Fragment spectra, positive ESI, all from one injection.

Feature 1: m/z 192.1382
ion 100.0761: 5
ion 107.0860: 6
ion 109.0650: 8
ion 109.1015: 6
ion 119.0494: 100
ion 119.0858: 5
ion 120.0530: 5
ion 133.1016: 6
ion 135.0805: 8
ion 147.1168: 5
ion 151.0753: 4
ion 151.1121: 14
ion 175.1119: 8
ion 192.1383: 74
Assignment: Peaks explained: 175.1119 C12H15O+, 151.1121 C10H15O+, 135.0805 C9H11O+, 119.0494 C8H7O+, 109.0650 C7H9O+, 107.0860 C8H11+. Ion formula C12H18NO+; adduct and structure open. It comes off at 10.3 min.

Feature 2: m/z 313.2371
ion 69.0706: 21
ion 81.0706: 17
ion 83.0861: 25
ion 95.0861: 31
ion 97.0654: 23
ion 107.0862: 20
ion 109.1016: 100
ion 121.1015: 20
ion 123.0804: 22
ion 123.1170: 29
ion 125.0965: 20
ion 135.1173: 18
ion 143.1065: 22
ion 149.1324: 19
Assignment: Peaks explained: 123.1170 C9H15+, 109.1016 C8H13+, 95.0861 C7H11+. Ion formula C18H33O4+; adduct and structure open. It comes off at 10.4 min.

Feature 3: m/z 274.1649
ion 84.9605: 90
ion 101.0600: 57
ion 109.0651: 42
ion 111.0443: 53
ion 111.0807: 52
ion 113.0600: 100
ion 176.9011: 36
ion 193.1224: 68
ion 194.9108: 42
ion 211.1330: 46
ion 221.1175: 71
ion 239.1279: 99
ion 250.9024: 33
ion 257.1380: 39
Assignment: Fragments: 239.1279 C13H19O4+, 221.1175 C13H17O3+, 193.1224 C12H17O2+, 113.0600 C6H9O2+, 111.0443 C6H7O2+, 101.0600 C5H9O2+. C13H24NO5+; most likely C13H20O5 as [M+NH4]+. No structure assigned. It comes off at 6.0 min.

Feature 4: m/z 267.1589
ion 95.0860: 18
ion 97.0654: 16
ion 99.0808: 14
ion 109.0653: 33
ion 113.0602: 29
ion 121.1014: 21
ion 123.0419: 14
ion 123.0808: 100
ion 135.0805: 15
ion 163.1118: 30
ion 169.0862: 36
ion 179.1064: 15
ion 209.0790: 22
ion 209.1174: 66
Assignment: Peaks explained: 209.1174 C12H17O3+, 169.0862 C9H13O3+, 163.1118 C11H15O+, 121.1014 C9H13+, 113.0602 C6H9O2+, 109.0653 C7H9O+. Ion formula C15H23O4+; adduct and structure open. It comes off at 10.1 min.

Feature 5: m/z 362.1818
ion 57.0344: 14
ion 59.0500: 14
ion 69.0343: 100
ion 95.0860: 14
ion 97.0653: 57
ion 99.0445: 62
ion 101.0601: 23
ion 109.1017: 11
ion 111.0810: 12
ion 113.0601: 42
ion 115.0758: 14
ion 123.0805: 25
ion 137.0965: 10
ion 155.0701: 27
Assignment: Assigned ions: 99.0445 C5H7O2+, 69.0343 C4H5O+. C16H28NO8+; most likely C16H24O8 as [M+NH4]+. No structure assigned. It comes off at 10.3 min.

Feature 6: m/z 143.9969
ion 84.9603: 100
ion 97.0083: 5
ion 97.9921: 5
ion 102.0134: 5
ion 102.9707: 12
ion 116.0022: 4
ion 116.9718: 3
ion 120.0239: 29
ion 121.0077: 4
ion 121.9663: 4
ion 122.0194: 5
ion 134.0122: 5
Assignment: Unassigned. It comes off at 9.1 min.

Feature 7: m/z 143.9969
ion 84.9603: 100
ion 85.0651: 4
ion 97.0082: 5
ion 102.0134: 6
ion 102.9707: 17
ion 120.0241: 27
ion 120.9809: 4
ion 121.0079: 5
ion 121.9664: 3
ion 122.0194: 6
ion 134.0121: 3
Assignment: Not annotated. It comes off at 9.6 min.

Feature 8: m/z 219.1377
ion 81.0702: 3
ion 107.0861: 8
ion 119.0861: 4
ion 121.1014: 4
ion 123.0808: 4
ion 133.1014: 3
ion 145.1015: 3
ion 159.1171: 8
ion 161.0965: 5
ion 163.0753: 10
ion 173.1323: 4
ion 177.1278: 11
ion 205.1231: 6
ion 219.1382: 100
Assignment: Main product ions: 205.1231 C13H17O2+, 177.1278 C12H17O+, 163.0753 C10H11O2+, 161.0965 C11H13O+, 159.1171 C12H15+, 107.0861 C8H11+. Ion formula C14H19O2+; adduct and structure open. It comes off at 10.4 min.

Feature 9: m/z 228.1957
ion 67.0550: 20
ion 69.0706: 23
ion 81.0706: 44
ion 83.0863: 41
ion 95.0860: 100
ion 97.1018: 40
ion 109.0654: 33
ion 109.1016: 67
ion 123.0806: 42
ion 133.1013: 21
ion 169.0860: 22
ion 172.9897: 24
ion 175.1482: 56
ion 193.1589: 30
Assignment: Ion formula C13H26NO2+; adduct and structure open. It comes off at 10.3 min.

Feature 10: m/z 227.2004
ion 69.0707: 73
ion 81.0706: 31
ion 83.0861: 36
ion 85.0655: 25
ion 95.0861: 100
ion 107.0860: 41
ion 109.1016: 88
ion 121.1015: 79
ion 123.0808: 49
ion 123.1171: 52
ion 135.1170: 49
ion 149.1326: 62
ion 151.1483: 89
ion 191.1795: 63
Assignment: Fragments: 151.1483 C11H19+, 95.0861 C7H11+. C14H27O2+; most likely C14H26O2 as [M+H]+. No structure assigned. It comes off at 10.4 min.

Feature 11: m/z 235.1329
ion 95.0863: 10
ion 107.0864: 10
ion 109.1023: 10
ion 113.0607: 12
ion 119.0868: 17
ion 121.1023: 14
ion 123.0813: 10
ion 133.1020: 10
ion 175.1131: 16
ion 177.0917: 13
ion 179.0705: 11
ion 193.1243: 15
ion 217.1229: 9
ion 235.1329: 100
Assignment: Fragment formulas: 175.1131 C12H15O+, 119.0868 C9H11+. Ion formula C14H19O3+; adduct and structure open. It comes off at 10.4 min.

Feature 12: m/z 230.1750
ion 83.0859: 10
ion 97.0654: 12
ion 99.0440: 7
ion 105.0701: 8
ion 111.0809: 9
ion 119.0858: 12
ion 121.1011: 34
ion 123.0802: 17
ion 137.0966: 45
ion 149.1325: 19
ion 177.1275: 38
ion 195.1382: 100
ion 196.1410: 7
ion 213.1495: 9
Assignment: Main product ions: 195.1382 C12H19O2+, 137.0966 C9H13O+. C12H24NO3+; most likely C12H20O3 as [M+NH4]+. No structure assigned. It comes off at 10.2 min.

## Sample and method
Acquired on: Q Exactive
Study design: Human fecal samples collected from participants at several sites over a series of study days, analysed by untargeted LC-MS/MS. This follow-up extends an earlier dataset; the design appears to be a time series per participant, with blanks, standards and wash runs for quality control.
Sample metadata: method: C18 RP-UHPLC, positive LC-MS/MS, Q Exactive; run type: blank
Dataset: SEED - Hyperbaric Follow-Up Nov 2020
